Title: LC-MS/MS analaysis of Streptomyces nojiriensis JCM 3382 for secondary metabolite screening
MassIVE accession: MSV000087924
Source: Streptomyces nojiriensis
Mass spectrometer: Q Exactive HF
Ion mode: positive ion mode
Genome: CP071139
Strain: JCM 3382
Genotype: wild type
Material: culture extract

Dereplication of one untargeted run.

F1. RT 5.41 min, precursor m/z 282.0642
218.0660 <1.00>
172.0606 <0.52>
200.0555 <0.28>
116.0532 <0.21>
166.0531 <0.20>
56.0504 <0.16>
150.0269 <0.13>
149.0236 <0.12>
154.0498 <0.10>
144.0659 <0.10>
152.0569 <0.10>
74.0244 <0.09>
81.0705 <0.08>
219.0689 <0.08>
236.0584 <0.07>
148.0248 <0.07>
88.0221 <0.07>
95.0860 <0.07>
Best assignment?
C9H16NO7S+; most likely C9H15NO7S as [M+H]+. No structure assigned. Likely class: Carboxylic acids and derivatives. Confidence 0.93.
Peak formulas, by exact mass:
  m/z 56.0504 C3H6N+
  m/z 74.0244 C2H4NO2+
  m/z 81.0705 C6H9+
  m/z 88.0221 C3H6NS+
  m/z 95.0860 C7H11+
  m/z 116.0532 C5H10NS+
  m/z 144.0659 C6H10NO3+
  m/z 148.0248 C4H6NO5+
  m/z 149.0236 C8H5O3+
  m/z 154.0498 C7H8NO3+
  m/z 166.0531 C5H12NO3S+
  m/z 172.0606 C7H10NO4+
  m/z 200.0555 C8H10NO5+ (CH6O2S lost)
  m/z 218.0660 C8H12NO6+ (CH4OS lost)
Chance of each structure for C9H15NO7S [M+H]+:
  0.07 C[S+]([O-])CCC(NC(=O)C(O)CC(=O)O)C(=O)O (in silico)
  0.03 CS(=O)CCC(NC(=O)CC(O)C(=O)O)C(=O)O (in silico)
  0.90 other

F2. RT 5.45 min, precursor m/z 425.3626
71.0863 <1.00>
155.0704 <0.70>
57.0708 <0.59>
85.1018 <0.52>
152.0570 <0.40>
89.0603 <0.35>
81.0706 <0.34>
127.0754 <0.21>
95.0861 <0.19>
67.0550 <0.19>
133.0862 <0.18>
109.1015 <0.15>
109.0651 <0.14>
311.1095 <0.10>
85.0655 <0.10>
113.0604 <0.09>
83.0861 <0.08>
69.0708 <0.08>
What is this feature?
C26H49O4+; most likely C26H48O4 as [M+H]+. No structure assigned. Confidence 0.91.
Peak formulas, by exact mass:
  m/z 57.0708 C4H9+
  m/z 67.0550 C5H7+
  m/z 69.0708 C5H9+
  m/z 71.0863 C5H11+
  m/z 81.0706 C6H9+
  m/z 83.0861 C6H11+
  m/z 85.0655 C5H9O+
  m/z 85.1018 C6H13+
  m/z 95.0861 C7H11+
  m/z 109.0651 C7H9O+
  m/z 109.1015 C8H13+
  m/z 113.0604 C6H9O2+
  m/z 127.0754 C7H11O2+
  m/z 155.0704 C8H11O3+
Chance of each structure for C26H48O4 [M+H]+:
  0.19 DINCH, CC(C)CCCCCCOC(=O)C1CCCCC1C(=O)OCCCCCCC(C)C
  0.10 CC(C)CCCCCCCCCCCCCCCOC(=O)C1CCCCC1C(=O)O
  0.71 other

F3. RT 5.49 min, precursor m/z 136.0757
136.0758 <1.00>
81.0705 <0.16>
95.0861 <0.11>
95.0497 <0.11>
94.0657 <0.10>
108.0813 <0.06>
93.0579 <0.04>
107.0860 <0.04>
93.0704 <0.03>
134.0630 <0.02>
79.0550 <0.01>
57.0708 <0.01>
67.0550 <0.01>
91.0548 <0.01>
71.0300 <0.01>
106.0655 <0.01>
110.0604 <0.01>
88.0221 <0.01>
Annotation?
Ion formula C8H10NO+; adduct and structure open. Confidence 0.96.
Peak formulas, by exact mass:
  m/z 67.0550 C5H7+ (C3H3NO lost)
  m/z 79.0550 C6H7+ (C2H3NO lost)
  m/z 81.0705 C6H9+ (C2HNO lost)
  m/z 91.0548 C7H7+ (CH3NO lost)
  m/z 93.0579 C6H7N+•
  m/z 93.0704 C7H9+ (HNCO lost)
  m/z 94.0657 C6H8N+ (C2H2O lost)
  m/z 95.0497 C6H7O+ (C2H3N lost)
  m/z 106.0655 C7H8N+ (CH2O lost)
  m/z 108.0813 C7H10N+ (CO lost)
  m/z 110.0604 C6H8NO+ (C2H2 lost)
  m/z 136.0758 C8H10NO+ precursor

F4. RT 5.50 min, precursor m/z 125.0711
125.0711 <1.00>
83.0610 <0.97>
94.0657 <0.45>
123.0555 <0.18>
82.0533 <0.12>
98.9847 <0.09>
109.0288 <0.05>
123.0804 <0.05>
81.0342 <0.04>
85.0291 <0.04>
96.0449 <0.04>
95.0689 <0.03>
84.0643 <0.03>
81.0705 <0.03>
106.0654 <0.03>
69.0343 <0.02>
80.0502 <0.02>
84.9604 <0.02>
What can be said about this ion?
C6H9N2O+; most likely C6H8N2O as [M+H]+. No structure assigned. Confidence 0.90.
Peak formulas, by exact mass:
  m/z 81.0342 C5H5O+ (CH4N2 lost)
  m/z 83.0610 C4H7N2+ (C2H2O lost)
  m/z 125.0711 C6H9N2O+ precursor

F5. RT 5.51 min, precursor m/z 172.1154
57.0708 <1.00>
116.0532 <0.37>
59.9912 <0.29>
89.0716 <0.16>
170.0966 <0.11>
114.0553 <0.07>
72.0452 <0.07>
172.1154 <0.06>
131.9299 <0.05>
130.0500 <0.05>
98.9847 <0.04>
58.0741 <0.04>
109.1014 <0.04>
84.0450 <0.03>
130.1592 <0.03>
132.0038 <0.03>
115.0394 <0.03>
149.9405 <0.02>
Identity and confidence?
C9H18NS+; most likely C9H17NS as [M+H]+. No structure assigned. Confidence 0.99.
Peak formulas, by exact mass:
  m/z 57.0708 C4H9+
  m/z 59.9912 CH2NS+
  m/z 116.0532 C5H10NS+ (C4H8 lost)
  m/z 172.1154 C9H18NS+ precursor
Chance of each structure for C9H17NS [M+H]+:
  0.15 CC(C)CCCCCN=C=S (in silico)
  0.09 1-isothiocyanato-2,4,4-trimethylpentane, CC(CN=C=S)CC(C)(C)C
  0.07 2-isothiocyanato-2,4,4-trimethylpentane, CC(C)(C)CC(C)(C)N=C=S
  0.69 other

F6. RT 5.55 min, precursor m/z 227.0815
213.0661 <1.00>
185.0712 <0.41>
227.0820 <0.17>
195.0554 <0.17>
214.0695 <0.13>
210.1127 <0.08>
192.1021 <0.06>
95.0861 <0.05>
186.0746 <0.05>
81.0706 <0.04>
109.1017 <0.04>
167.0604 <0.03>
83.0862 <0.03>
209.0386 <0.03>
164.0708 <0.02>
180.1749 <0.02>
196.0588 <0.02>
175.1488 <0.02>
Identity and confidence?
C13H11N2O2+; most likely C13H10N2O2 as [M+H]+. No structure assigned. Confidence 1.00.
Peak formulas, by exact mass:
  m/z 185.0712 C11H9N2O+ (C2H2O lost)
  m/z 195.0554 C12H7N2O+ (CH4O lost)
  m/z 213.0661 C12H9N2O2+ (CH2 lost)
  m/z 227.0820 C13H11N2O2+ precursor
Chance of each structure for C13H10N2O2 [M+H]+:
  0.16 COC(=O)c1nccc2c1[nH]c1ccccc12
  0.09 COC(=O)c1cc2c3ccccc3nc-2c[nH]1 (in silico)
  0.75 other

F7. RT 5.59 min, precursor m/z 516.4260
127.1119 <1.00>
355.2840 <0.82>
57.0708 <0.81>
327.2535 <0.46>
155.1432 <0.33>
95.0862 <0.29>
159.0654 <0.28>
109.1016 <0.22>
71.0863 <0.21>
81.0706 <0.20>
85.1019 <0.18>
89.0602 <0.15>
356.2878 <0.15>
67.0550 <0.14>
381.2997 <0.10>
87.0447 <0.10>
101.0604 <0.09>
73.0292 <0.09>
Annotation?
C29H58NO6+; most likely C29H54O6 as [M+NH4]+. No structure assigned. Likely class: Glycerolipids. Confidence 0.96.
Peak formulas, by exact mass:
  m/z 57.0708 C4H9+
  m/z 67.0550 C5H7+
  m/z 71.0863 C5H11+
  m/z 73.0292 C3H5O2+
  m/z 81.0706 C6H9+
  m/z 85.1019 C6H13+
  m/z 87.0447 C4H7O2+
  m/z 95.0862 C7H11+
  m/z 101.0604 C5H9O2+
  m/z 109.1016 C8H13+
  m/z 127.1119 C8H15O+
  m/z 155.1432 C10H19O+
  m/z 159.0654 C7H11O4+
  m/z 327.2535 C19H35O4+

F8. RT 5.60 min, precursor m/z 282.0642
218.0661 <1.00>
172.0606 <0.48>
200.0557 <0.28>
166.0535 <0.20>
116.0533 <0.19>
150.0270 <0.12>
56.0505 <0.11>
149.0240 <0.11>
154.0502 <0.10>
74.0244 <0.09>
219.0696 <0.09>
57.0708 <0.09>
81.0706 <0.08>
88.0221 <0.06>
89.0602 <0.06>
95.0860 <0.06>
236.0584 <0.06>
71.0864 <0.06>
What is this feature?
C9H16NO7S+; most likely C9H15NO7S as [M+H]+. No structure assigned. Likely class: Carboxylic acids and derivatives. Confidence 0.93.
Peak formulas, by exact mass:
  m/z 56.0505 C3H6N+
  m/z 57.0708 C4H9+
  m/z 71.0864 C5H11+
  m/z 74.0244 C2H4NO2+
  m/z 81.0706 C6H9+
  m/z 88.0221 C3H6NS+
  m/z 89.0602 C4H9O2+
  m/z 95.0860 C7H11+
  m/z 116.0533 C5H10NS+
  m/z 149.0240 C8H5O3+
  m/z 154.0502 C7H8NO3+
  m/z 166.0535 C5H12NO3S+
  m/z 172.0606 C7H10NO4+
  m/z 200.0557 C8H10NO5+ (CH6O2S lost)
  m/z 218.0661 C8H12NO6+ (CH4OS lost)
Chance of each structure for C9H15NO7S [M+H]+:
  0.07 C[S+]([O-])CCC(NC(=O)C(O)CC(=O)O)C(=O)O (in silico)
  0.03 CS(=O)CCC(NC(=O)CC(O)C(=O)O)C(=O)O (in silico)
  0.90 other

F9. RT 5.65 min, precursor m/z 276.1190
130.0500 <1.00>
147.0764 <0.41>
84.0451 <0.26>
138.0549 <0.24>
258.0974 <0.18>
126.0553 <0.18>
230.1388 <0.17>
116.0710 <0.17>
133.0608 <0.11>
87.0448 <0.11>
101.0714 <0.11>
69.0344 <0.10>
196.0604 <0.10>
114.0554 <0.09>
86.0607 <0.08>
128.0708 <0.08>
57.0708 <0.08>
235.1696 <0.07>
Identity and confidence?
Ion formula C10H18N3O6+; adduct and structure open. Confidence 1.00.
Peak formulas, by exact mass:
  m/z 57.0708 C4H9+
  m/z 69.0344 C4H5O+
  m/z 84.0451 C4H6NO+
  m/z 86.0607 C4H8NO+
  m/z 87.0448 C4H7O2+
  m/z 101.0714 C4H9N2O+
  m/z 114.0554 C5H8NO2+
  m/z 116.0710 C5H10NO2+
  m/z 126.0553 C6H8NO2+
  m/z 128.0708 C6H10NO2+
  m/z 130.0500 C5H8NO3+
  m/z 133.0608 C4H9N2O3+
  m/z 138.0549 C7H8NO2+
  m/z 147.0764 C5H11N2O3+
  m/z 196.0604 C9H10NO4+ (CH8N2O2 lost)

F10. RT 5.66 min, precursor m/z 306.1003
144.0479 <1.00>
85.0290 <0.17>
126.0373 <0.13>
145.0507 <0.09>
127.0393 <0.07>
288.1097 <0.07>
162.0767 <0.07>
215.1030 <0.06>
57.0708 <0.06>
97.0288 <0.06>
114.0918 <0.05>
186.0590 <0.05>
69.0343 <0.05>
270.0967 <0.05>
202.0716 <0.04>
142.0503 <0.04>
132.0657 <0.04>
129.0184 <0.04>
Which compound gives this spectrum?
C12H20NO6S+; most likely C12H19NO6S as [M+H]+. No structure assigned. Confidence 0.92.
Peak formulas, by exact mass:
  m/z 57.0708 C4H9+
  m/z 69.0343 C4H5O+
  m/z 85.0290 C4H5O2+
  m/z 97.0288 C5H5O2+
  m/z 114.0918 C6H12NO+
  m/z 126.0373 C6H8NS+
  m/z 127.0393 C6H7O3+
  m/z 144.0479 C6H10NOS+
  m/z 162.0767 C6H12NO4+
  m/z 186.0590 C8H12NO2S+
  m/z 202.0716 C8H12NO5+
Chance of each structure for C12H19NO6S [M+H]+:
  0.21 Cc1ncsc1CCOC1OC(CO)C(O)C(O)C1O (in silico)
  0.03 Cc1csc(CCOC2OC(CO)C(O)C(O)C2O)n1
  0.76 other

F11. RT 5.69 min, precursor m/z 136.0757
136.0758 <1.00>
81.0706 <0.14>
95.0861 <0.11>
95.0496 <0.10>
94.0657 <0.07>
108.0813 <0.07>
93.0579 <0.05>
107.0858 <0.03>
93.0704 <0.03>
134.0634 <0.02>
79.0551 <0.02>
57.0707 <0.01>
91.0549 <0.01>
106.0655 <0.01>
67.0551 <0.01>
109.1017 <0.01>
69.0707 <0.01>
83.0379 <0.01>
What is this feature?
Ion formula C8H10NO+; adduct and structure open. Confidence 0.96.
Peak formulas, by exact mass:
  m/z 67.0551 C5H7+ (C3H3NO lost)
  m/z 69.0707 C5H9+ (C3HNO lost)
  m/z 79.0551 C6H7+ (C2H3NO lost)
  m/z 81.0706 C6H9+ (C2HNO lost)
  m/z 91.0549 C7H7+ (CH3NO lost)
  m/z 93.0579 C6H7N+•
  m/z 93.0704 C7H9+ (HNCO lost)
  m/z 94.0657 C6H8N+ (C2H2O lost)
  m/z 95.0496 C6H7O+ (C2H3N lost)
  m/z 106.0655 C7H8N+ (CH2O lost)
  m/z 108.0813 C7H10N+ (CO lost)
  m/z 136.0758 C8H10NO+ precursor

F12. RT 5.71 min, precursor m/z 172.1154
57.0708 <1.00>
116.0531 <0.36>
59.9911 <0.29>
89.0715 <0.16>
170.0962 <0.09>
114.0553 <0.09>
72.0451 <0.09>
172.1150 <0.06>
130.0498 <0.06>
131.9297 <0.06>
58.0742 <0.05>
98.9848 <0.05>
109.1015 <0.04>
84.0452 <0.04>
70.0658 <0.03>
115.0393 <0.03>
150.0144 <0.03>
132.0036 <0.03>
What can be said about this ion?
C9H18NS+; most likely C9H17NS as [M+H]+. No structure assigned. Confidence 0.99.
Peak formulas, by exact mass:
  m/z 57.0708 C4H9+
  m/z 59.9911 CH2NS+
  m/z 109.1015 C8H13+ (CH5NS lost)
  m/z 116.0531 C5H10NS+ (C4H8 lost)
  m/z 172.1150 C9H18NS+ precursor
Chance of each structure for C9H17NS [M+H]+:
  0.15 CC(C)CCCCCN=C=S (in silico)
  0.09 1-isothiocyanato-2,4,4-trimethylpentane, CC(CN=C=S)CC(C)(C)C
  0.07 2-isothiocyanato-2,4,4-trimethylpentane, CC(C)(C)CC(C)(C)N=C=S
  0.69 other
